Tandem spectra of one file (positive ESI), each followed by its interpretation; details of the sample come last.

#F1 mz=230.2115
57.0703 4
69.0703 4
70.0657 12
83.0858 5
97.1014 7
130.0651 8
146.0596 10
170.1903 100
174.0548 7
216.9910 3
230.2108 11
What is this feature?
Likely formula C13H27NO2 ([M+H]+, ion C13H28NO2+). Class: Carboxylic acids and derivatives. Confidence 0.96. Eluted at 3.7 min.
Peak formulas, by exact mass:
230.2108 = C13H28NO2+ precursor
170.1903 = C11H24N+ (loss of C2H4O2)
97.1014 = C7H13+ (loss of C6H15NO2)
83.0858 = C6H11+ (loss of C7H17NO2)
70.0657 = C4H8N+ (loss of C9H20O2)
69.0703 = C5H9+ (loss of C8H19NO2)

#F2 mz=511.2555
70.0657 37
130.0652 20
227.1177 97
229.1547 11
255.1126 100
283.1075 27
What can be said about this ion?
Likely formula C27H34N4O6 ([M+H]+, ion C27H35N4O6+). Confidence 0.95. Eluted at 3.8 min.
Peak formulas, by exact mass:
283.1075 = C16H15N2O3+
255.1126 = C15H15N2O2+
229.1547 = C11H21N2O3+
227.1177 = C14H15N2O+
130.0652 = C9H8N+
70.0657 = C4H8N+

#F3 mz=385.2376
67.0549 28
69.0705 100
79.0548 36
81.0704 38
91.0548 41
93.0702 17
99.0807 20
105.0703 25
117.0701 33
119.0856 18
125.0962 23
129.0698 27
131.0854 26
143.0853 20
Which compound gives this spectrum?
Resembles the [M+H]+ spectrum of Drospirenone (CC12CCC(=O)C=C1C1CC1C1C2CCC2(C)C1C1CC1C21CCC(=O)O1, m/z 367.2268); the precursor differs by +H2O. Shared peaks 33, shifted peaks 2. That gives C24H33O4+. Treat the relationship as a lead only. Eluted at 3.8 min.
Peak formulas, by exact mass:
143.0853 = C11H11+
131.0854 = C10H11+
129.0698 = C10H9+
125.0962 = C8H13O+
119.0856 = C9H11+
117.0701 = C9H9+
105.0703 = C8H9+
99.0807 = C6H11O+
93.0702 = C7H9+
91.0548 = C7H7+
81.0704 = C6H9+
79.0548 = C6H7+
69.0705 = C5H9+
67.0549 = C5H7+

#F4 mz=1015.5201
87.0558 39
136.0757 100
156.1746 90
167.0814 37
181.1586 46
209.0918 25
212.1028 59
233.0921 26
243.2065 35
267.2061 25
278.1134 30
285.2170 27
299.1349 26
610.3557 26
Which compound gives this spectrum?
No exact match. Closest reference: Iturin A6, CC(C)CCCCCCCCCCC1CC(=O)NC(CC(=N)O)C(=O)NC(Cc2ccc(O)cc2)C(=O)NC(CC(=N)O)C(=O)NC(CCC(=N)O)C(=O)N2CCCC2C(=O)NC(CC(=N)O)C(=O)NC(CO)C(=O)N1 ([M+H]+ 1071.5833), shifted by -56.0626 (-C4H8). 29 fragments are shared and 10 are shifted. Likely C46H70N12O14, observed as [M+H]+. Reads as C4H8 fewer (shorter chain). The scaffold is a hypothesis. Eluted at 3.8 min.
Peak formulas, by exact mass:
285.2170 = C15H29N2O3+
278.1134 = C13H16N3O4+
267.2061 = C13H25N5O+•
243.2065 = C13H27N2O2+
233.0921 = C12H13N2O3+
212.1028 = C9H14N3O3+
209.0918 = C10H13N2O3+
167.0814 = C8H11N2O2+
156.1746 = C10H22N+
136.0757 = C8H10NO+
87.0558 = C3H7N2O+

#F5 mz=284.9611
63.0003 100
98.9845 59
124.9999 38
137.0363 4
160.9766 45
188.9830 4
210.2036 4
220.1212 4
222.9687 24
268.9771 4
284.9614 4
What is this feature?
Putatively Tris(2-chloroethyl) phosphate (C6H12Cl3O4P, [M+H]+): O=P(OCCCl)(OCCCl)OCCCl Regioisomers cannot be ruled out by MS2. Class: Organic acids and derivatives > Organic phosphoric acids and derivatives. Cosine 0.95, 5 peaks. Eluted at 3.9 min.

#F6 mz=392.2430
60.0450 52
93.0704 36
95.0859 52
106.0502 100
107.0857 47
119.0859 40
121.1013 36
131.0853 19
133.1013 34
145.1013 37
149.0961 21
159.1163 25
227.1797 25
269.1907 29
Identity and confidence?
Ion formula C22H34NO5+; adduct and structure open. Confidence 0.99. Eluted at 3.9 min.
Peak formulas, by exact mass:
269.1907 = C19H25O+ (loss of C3H9NO4)
227.1797 = C17H23+ (loss of C5H11NO5)
159.1163 = C12H15+
149.0961 = C10H13O+
145.1013 = C11H13+
133.1013 = C10H13+
131.0853 = C10H11+
121.1013 = C9H13+
119.0859 = C9H11+
107.0857 = C8H11+
106.0502 = C3H8NO3+
95.0859 = C7H11+
93.0704 = C7H9+
60.0450 = C2H6NO+

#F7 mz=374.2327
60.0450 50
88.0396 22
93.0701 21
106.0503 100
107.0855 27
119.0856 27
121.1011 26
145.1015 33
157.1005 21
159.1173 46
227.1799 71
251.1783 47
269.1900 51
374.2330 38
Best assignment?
Ion formula C22H32NO4+; adduct and structure open. Confidence 0.97. Eluted at 3.9 min.
Peak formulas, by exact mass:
374.2330 = C22H32NO4+ precursor
269.1900 = C19H25O+ (loss of C3H7NO3)
227.1799 = C17H23+ (loss of C5H9NO4)
159.1173 = C12H15+
157.1005 = C12H13+
145.1015 = C11H13+
121.1011 = C9H13+
119.0856 = C9H11+
107.0855 = C8H11+
106.0503 = C3H8NO3+
93.0701 = C7H9+
88.0396 = C3H6NO2+
60.0450 = C2H6NO+

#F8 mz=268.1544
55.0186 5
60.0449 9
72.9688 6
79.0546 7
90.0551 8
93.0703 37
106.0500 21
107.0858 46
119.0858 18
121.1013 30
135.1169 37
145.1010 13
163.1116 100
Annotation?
Ion formula C14H22NO4+; adduct and structure open. Confidence 1.00. Eluted at 3.9 min.
Peak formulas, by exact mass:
163.1116 = C11H15O+ (loss of C3H7NO3)
145.1010 = C11H13+ (loss of C3H9NO4)
135.1169 = C10H15+ (loss of C4H7NO4)
121.1013 = C9H13+ (loss of C5H9NO4)
119.0858 = C9H11+ (loss of C5H11NO4)
107.0858 = C8H11+ (loss of C6H11NO4)
106.0500 = C3H8NO3+ (loss of C11H14O)
93.0703 = C7H9+ (loss of C7H13NO4)
90.0551 = C3H8NO2+ (loss of C11H14O2)
79.0546 = C6H7+ (loss of C8H15NO4)
60.0449 = C2H6NO+
55.0186 = C3H3O+

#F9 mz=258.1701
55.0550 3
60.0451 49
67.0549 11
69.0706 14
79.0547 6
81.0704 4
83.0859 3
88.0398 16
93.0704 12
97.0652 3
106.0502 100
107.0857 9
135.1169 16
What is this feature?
Ion formula C13H24NO4+; adduct and structure open. Confidence 1.00. Eluted at 3.9 min.
Peak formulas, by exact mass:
135.1169 = C10H15+ (loss of C3H9NO4)
107.0857 = C8H11+ (loss of C5H13NO4)
106.0502 = C3H8NO3+ (loss of C10H16O)
93.0704 = C7H9+ (loss of C6H15NO4)
88.0398 = C3H6NO2+ (loss of C10H18O2)
79.0547 = C6H7+ (loss of C7H17NO4)
69.0706 = C5H9+ (loss of C8H15NO4)
67.0549 = C5H7+ (loss of C8H17NO4)
60.0451 = C2H6NO+ (loss of C11H18O3)

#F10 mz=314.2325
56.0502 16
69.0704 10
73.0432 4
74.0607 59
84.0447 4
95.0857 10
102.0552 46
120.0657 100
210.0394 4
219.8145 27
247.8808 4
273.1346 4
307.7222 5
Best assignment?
Ion formula C17H32NO4+; adduct and structure open. Confidence 1.00. Eluted at 4.0 min.
Peak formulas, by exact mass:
120.0657 = C4H10NO3+ (loss of C13H22O)
102.0552 = C4H8NO2+
95.0857 = C7H11+
84.0447 = C4H6NO+
74.0607 = C3H8NO+
69.0704 = C5H9+
56.0502 = C3H6N+

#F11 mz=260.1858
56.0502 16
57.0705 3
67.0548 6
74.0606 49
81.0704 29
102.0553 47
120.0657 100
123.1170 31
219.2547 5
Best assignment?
Ion formula C13H26NO4+; adduct and structure open. Class: Carboxylic acids and derivatives. Confidence 1.00. Eluted at 4.0 min.
Peak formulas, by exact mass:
123.1170 = C9H15+ (loss of C4H11NO4)
120.0657 = C4H10NO3+ (loss of C9H16O)
102.0553 = C4H8NO2+ (loss of C9H18O2)
81.0704 = C6H9+ (loss of C7H17NO4)
74.0606 = C3H8NO+ (loss of C10H18O3)
67.0548 = C5H7+ (loss of C8H19NO4)
56.0502 = C3H6N+

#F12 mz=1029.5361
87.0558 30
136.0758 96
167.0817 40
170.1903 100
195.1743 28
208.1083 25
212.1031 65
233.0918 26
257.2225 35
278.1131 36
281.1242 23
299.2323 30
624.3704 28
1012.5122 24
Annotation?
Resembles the [M+H]+ spectrum of Iturin A6 (CC(C)CCCCCCCCCCC1CC(=O)NC(CC(=N)O)C(=O)NC(Cc2ccc(O)cc2)C(=O)NC(CC(=N)O)C(=O)NC(CCC(=N)O)C(=O)N2CCCC2C(=O)NC(CC(=N)O)C(=O)NC(CO)C(=O)N1, m/z 1071.5833); the precursor differs by -C3H6. 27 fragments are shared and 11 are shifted. Likely C47H72N12O14, observed as [M+H]+. Most simply C3H6 fewer (shorter chain), position undetermined. The scaffold is a hypothesis. Eluted at 4.0 min.
Peak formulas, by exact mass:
1012.5122 = C47H70N11O14+ (loss of NH3)
278.1131 = C13H16N3O4+
257.2225 = C14H29N2O2+
233.0918 = C12H13N2O3+
212.1031 = C9H14N3O3+
208.1083 = C10H14N3O2+
170.1903 = C11H24N+
167.0817 = C8H11N2O2+
136.0758 = C8H10NO+
87.0558 = C3H7N2O+

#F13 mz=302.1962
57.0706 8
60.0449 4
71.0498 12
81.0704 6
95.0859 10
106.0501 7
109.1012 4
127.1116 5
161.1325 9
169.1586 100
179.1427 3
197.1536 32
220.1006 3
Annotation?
Ion formula C15H28NO5+; adduct and structure open. Class: Carboxylic acids and derivatives. Confidence 1.00. Eluted at 4.1 min.
Peak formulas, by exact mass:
197.1536 = C12H21O2+ (loss of C3H7NO3)
169.1586 = C11H21O+ (loss of C4H7NO4)
161.1325 = C12H17+ (loss of C3H11NO5)
127.1116 = C8H15O+ (loss of C7H13NO4)
106.0501 = C3H8NO3+ (loss of C12H20O2)
95.0859 = C7H11+
81.0704 = C6H9+
71.0498 = C4H7O+
57.0706 = C4H9+

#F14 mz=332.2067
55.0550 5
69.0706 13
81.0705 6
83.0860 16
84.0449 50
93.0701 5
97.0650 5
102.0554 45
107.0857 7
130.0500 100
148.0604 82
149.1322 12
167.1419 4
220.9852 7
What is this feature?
Likely formula C16H29NO6 ([M+H]+, ion C16H30NO6+). Class: Carboxylic acids and derivatives. Confidence 0.96. Eluted at 4.1 min.
Chance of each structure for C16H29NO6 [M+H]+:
3-hydroxyundecanoyl glutamic acid, CCCCCCCCC(O)CC(=O)NC(CCC(=O)O)C(=O)O (in silico): 0.12
something else: 0.88
Peak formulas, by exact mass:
149.1322 = C11H17+ (loss of C5H13NO6)
148.0604 = C5H10NO4+ (loss of C11H20O2)
130.0500 = C5H8NO3+
107.0857 = C8H11+
102.0554 = C4H8NO2+
97.0650 = C6H9O+
93.0701 = C7H9+
84.0449 = C4H6NO+
83.0860 = C6H11+
81.0705 = C6H9+
69.0706 = C5H9+
55.0550 = C4H7+

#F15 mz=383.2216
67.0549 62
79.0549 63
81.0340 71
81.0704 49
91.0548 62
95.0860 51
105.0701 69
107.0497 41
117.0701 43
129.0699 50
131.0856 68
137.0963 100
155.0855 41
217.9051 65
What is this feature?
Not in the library, but it fragments like a known compound (CC1=CC(=O)CC2C1CCC(C)C21COC(c2ccoc2)C1=O) offset by +68.0626 = +C5H8. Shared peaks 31, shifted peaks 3. That gives C24H30O4 ([M+H]+). The formula is firmer than the structure. Eluted at 4.1 min.
Peak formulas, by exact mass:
155.0855 = C12H11+
137.0963 = C9H13O+
131.0856 = C10H11+
129.0699 = C10H9+
117.0701 = C9H9+
107.0497 = C7H7O+
105.0701 = C8H9+
95.0860 = C7H11+
91.0548 = C7H7+
81.0704 = C6H9+
81.0340 = C5H5O+
79.0549 = C6H7+
67.0549 = C5H7+

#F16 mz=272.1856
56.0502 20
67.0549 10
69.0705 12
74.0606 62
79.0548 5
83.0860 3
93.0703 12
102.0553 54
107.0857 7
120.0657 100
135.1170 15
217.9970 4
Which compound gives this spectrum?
Ion formula C14H26NO4+; adduct and structure open. Class: Carboxylic acids and derivatives. Confidence 1.00. Eluted at 4.2 min.
Peak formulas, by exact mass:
135.1170 = C10H15+ (loss of C4H11NO4)
120.0657 = C4H10NO3+ (loss of C10H16O)
107.0857 = C8H11+ (loss of C6H15NO4)
102.0553 = C4H8NO2+ (loss of C10H18O2)
93.0703 = C7H9+ (loss of C7H17NO4)
79.0548 = C6H7+ (loss of C8H19NO4)
74.0606 = C3H8NO+ (loss of C11H18O3)
69.0705 = C5H9+
67.0549 = C5H7+
56.0502 = C3H6N+

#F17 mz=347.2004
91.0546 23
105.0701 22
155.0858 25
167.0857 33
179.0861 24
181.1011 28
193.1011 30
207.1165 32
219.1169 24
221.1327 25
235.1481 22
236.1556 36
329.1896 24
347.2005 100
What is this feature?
Ion formula C24H27O2+; adduct and structure open. Confidence 0.98. Eluted at 4.2 min.
Peak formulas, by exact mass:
347.2005 = C24H27O2+ precursor
329.1896 = C24H25O+ (loss of H2O)
236.1556 = C18H20+•
235.1481 = C18H19+ (loss of C6H8O2)
221.1327 = C17H17+ (loss of C7H10O2)
219.1169 = C17H15+ (loss of C7H12O2)
207.1165 = C16H15+ (loss of C8H12O2)
193.1011 = C15H13+ (loss of C9H14O2)
181.1011 = C14H13+ (loss of C10H14O2)
179.0861 = C14H11+ (loss of C10H16O2)
167.0857 = C13H11+ (loss of C11H16O2)
155.0858 = C12H11+ (loss of C12H16O2)
105.0701 = C8H9+
91.0546 = C7H7+

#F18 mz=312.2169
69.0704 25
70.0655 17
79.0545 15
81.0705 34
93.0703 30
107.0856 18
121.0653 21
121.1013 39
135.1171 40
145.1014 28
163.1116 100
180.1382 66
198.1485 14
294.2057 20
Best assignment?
Ion formula C17H30NO4+; adduct and structure open. Confidence 0.99. Eluted at 4.2 min.
Peak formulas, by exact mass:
198.1485 = C11H20NO2+ (loss of C6H10O2)
180.1382 = C11H18NO+ (loss of C6H12O3)
163.1116 = C11H15O+ (loss of C6H15NO3)
145.1014 = C11H13+ (loss of C6H17NO4)
135.1171 = C10H15+ (loss of C7H15NO4)
121.1013 = C9H13+ (loss of C8H17NO4)
121.0653 = C8H9O+ (loss of C9H21NO3)
107.0856 = C8H11+
93.0703 = C7H9+
81.0705 = C6H9+
79.0545 = C6H7+
70.0655 = C4H8N+
69.0704 = C5H9+

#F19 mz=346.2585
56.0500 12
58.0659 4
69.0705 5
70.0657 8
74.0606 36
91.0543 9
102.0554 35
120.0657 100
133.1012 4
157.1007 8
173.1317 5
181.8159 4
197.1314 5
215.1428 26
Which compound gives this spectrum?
Likely formula C18H35NO5 ([M+H]+, ion C18H36NO5+). Class: Carboxylic acids and derivatives. Confidence 0.99. Eluted at 4.3 min.
Peak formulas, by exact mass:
215.1428 = C15H19O+ (loss of C3H17NO4)
157.1007 = C12H13+ (loss of C6H23NO5)
133.1012 = C10H13+
120.0657 = C4H10NO3+
102.0554 = C4H8NO2+
91.0543 = C7H7+
74.0606 = C3H8NO+
70.0657 = C4H8N+
69.0705 = C5H9+
56.0500 = C3H6N+

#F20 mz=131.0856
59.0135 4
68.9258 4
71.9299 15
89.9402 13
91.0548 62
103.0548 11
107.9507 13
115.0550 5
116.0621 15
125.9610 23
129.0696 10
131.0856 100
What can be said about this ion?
Ion formula C10H11+; adduct and structure open. May be an in-source fragment. Confidence 1.00. Eluted at 4.3 min.
Peak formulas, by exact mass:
131.0856 = C10H11+ precursor
116.0621 = C9H8+•
115.0550 = C9H7+ (loss of CH4)
103.0548 = C8H7+ (loss of C2H4)
91.0548 = C7H7+ (loss of C3H4)

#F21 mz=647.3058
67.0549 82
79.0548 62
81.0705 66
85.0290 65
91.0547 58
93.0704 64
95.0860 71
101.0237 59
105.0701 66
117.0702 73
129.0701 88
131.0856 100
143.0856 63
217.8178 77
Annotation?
Ion formula C34H47O12+; adduct and structure open. Confidence 0.96. Eluted at 4.3 min.
Peak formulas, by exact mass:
143.0856 = C11H11+
131.0856 = C10H11+
129.0701 = C10H9+
117.0702 = C9H9+
105.0701 = C8H9+
101.0237 = C4H5O3+
95.0860 = C7H11+
93.0704 = C7H9+
91.0547 = C7H7+
85.0290 = C4H5O2+
81.0705 = C6H9+
79.0548 = C6H7+
67.0549 = C5H7+

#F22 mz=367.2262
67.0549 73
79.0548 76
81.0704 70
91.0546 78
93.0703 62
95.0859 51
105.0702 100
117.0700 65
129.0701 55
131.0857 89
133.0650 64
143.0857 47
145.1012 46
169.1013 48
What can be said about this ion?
Ion formula C24H31O3+; adduct and structure open. Confidence 1.00. Eluted at 4.4 min.
Peak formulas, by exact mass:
169.1013 = C13H13+ (loss of C11H18O3)
145.1012 = C11H13+
143.0857 = C11H11+
133.0650 = C9H9O+
131.0857 = C10H11+
129.0701 = C10H9+
117.0700 = C9H9+
105.0702 = C8H9+
95.0859 = C7H11+
93.0703 = C7H9+
91.0546 = C7H7+
81.0704 = C6H9+
79.0548 = C6H7+
67.0549 = C5H7+

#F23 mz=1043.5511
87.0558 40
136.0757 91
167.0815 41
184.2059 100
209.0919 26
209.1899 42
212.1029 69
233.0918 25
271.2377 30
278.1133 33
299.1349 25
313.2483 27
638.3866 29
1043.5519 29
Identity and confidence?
Ion formula C48H75N12O14+; adduct and structure open. Class: Peptidomimetics. Confidence 0.99. Eluted at 4.4 min.
Peak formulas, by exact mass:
1043.5519 = C48H75N12O14+ precursor
313.2483 = C17H33N2O3+
278.1133 = C13H16N3O4+
271.2377 = C15H31N2O2+
233.0918 = C12H13N2O3+
212.1029 = C9H14N3O3+
209.1899 = C14H25O+
209.0919 = C10H13N2O3+
184.2059 = C12H26N+
167.0815 = C8H11N2O2+
136.0757 = C8H10NO+
87.0558 = C3H7N2O+

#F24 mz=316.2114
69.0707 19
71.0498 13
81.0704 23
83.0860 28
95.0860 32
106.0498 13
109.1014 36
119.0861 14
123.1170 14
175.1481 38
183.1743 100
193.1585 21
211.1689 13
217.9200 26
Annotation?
Likely formula C16H29NO5 ([M+H]+, ion C16H30NO5+). Class: Carboxylic acids and derivatives. Confidence 0.94. Eluted at 4.4 min.
Peak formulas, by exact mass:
211.1689 = C13H23O2+ (loss of C3H7NO3)
193.1585 = C13H21O+ (loss of C3H9NO4)
183.1743 = C12H23O+ (loss of C4H7NO4)
175.1481 = C13H19+ (loss of C3H11NO5)
123.1170 = C9H15+ (loss of C7H15NO5)
119.0861 = C9H11+ (loss of C7H19NO5)
109.1014 = C8H13+
106.0498 = C3H8NO3+
95.0860 = C7H11+
83.0860 = C6H11+
81.0704 = C6H9+
71.0498 = C4H7O+
69.0707 = C5H9+

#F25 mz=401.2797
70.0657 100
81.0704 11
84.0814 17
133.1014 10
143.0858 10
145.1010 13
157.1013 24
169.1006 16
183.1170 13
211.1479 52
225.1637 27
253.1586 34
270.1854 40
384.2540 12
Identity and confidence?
Tentative composition C24H37N2O3+. Confidence 0.74. Eluted at 4.4 min.
Peak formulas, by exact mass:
384.2540 = C24H34NO3+ (loss of NH3)
270.1854 = C18H24NO+ (loss of C6H13NO2)
253.1586 = C18H21O+ (loss of C6H16N2O2)
225.1637 = C17H21+ (loss of C7H16N2O3)
211.1479 = C16H19+ (loss of C8H18N2O3)
183.1170 = C14H15+
169.1006 = C13H13+
157.1013 = C12H13+
145.1010 = C11H13+
143.0858 = C11H11+
133.1014 = C10H13+
84.0814 = C5H10N+
81.0704 = C6H9+
70.0657 = C4H8N+

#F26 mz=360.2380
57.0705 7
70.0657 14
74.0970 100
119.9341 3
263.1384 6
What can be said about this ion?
Ion formula C18H34NO6+; adduct and structure open. Confidence 0.93. Eluted at 4.5 min.
Peak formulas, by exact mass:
74.0970 = C4H12N+
70.0657 = C4H8N+
57.0705 = C4H9+

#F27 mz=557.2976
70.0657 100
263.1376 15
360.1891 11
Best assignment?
Likely formula C29H40N4O7 ([M+H]+, ion C29H41N4O7+). Confidence 0.97. Eluted at 4.5 min.
Peak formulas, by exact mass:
360.1891 = C16H28N2O7+•
70.0657 = C4H8N+

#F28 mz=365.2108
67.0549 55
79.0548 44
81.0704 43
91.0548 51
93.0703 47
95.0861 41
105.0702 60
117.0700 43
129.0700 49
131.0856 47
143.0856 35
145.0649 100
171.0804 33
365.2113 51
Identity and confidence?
Ion formula C24H29O3+; adduct and structure open. Confidence 0.91. Eluted at 4.5 min.
Peak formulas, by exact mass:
365.2113 = C24H29O3+ precursor
171.0804 = C12H11O+ (loss of C12H18O2)
145.0649 = C10H9O+
143.0856 = C11H11+
131.0856 = C10H11+
129.0700 = C10H9+
117.0700 = C9H9+
105.0702 = C8H9+
95.0861 = C7H11+
93.0703 = C7H9+
91.0548 = C7H7+
81.0704 = C6H9+
79.0548 = C6H7+
67.0549 = C5H7+

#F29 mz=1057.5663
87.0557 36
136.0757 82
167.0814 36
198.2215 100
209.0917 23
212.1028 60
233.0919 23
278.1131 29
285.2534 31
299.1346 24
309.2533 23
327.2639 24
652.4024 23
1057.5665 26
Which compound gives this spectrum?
Ion formula C49H77N12O14+; adduct and structure open. Confidence 1.00. Eluted at 4.5 min.
Peak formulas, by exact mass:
1057.5665 = C49H77N12O14+ precursor
327.2639 = C18H35N2O3+
309.2533 = C18H33N2O2+
285.2534 = C16H33N2O2+
278.1131 = C13H16N3O4+
233.0919 = C12H13N2O3+
212.1028 = C9H14N3O3+
209.0917 = C10H13N2O3+
198.2215 = C13H28N+
167.0814 = C8H11N2O2+
136.0757 = C8H10NO+
87.0557 = C3H7N2O+

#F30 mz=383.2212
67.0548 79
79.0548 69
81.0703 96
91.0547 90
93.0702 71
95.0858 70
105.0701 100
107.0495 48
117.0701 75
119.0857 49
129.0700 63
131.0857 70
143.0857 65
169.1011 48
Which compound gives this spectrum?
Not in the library, but it fragments like Resibufogenin (CC12CCC(O)CC1CCC1C2CCC2(C)C(c3ccc(=O)oc3)CC3OC312) offset by -2.0157 = -H2. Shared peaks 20, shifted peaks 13. Formula C24H30O4, [M+H]+. The link is tentative. Eluted at 4.6 min.
Peak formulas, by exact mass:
169.1011 = C13H13+
143.0857 = C11H11+
131.0857 = C10H11+
129.0700 = C10H9+
119.0857 = C9H11+
117.0701 = C9H9+
107.0495 = C7H7O+
105.0701 = C8H9+
95.0858 = C7H11+
93.0702 = C7H9+
91.0547 = C7H7+
81.0703 = C6H9+
79.0548 = C6H7+
67.0548 = C5H7+

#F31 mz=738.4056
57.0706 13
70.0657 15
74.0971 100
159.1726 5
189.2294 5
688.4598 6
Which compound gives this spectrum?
Unknown. Eluted at 4.6 min.

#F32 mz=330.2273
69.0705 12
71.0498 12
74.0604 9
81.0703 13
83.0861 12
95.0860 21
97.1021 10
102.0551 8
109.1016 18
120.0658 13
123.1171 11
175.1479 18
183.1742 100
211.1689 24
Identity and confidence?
Likely formula C17H31NO5 ([M+H]+, ion C17H32NO5+). Class: Carboxylic acids and derivatives. Confidence 0.95. Eluted at 4.6 min.
Peak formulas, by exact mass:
211.1689 = C13H23O2+ (loss of C4H9NO3)
183.1742 = C12H23O+ (loss of C5H9NO4)
175.1479 = C13H19+ (loss of C4H13NO5)
123.1171 = C9H15+
120.0658 = C4H10NO3+
109.1016 = C8H13+
102.0551 = C4H8NO2+
97.1021 = C7H13+
95.0860 = C7H11+
83.0861 = C6H11+
81.0703 = C6H9+
74.0604 = C3H8NO+
71.0498 = C4H7O+
69.0705 = C5H9+

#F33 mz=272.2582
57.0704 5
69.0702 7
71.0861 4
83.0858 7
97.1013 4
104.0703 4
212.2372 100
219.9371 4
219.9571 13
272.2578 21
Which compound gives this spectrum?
Likely formula C16H33NO2 ([M+H]+, ion C16H34NO2+). Confidence 0.93. Eluted at 4.6 min.
Peak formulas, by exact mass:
272.2578 = C16H34NO2+ precursor
212.2372 = C14H30N+ (loss of C2H4O2)
83.0858 = C6H11+ (loss of C10H23NO2)
69.0702 = C5H9+
57.0704 = C4H9+

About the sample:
The study covers: Botrytis cinerea, Bacillus subtilis
MS platform: Q Exactive HF
Sample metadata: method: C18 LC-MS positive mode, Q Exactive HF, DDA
Data set: Botrytis-Bacillus - Interaction
MassIVE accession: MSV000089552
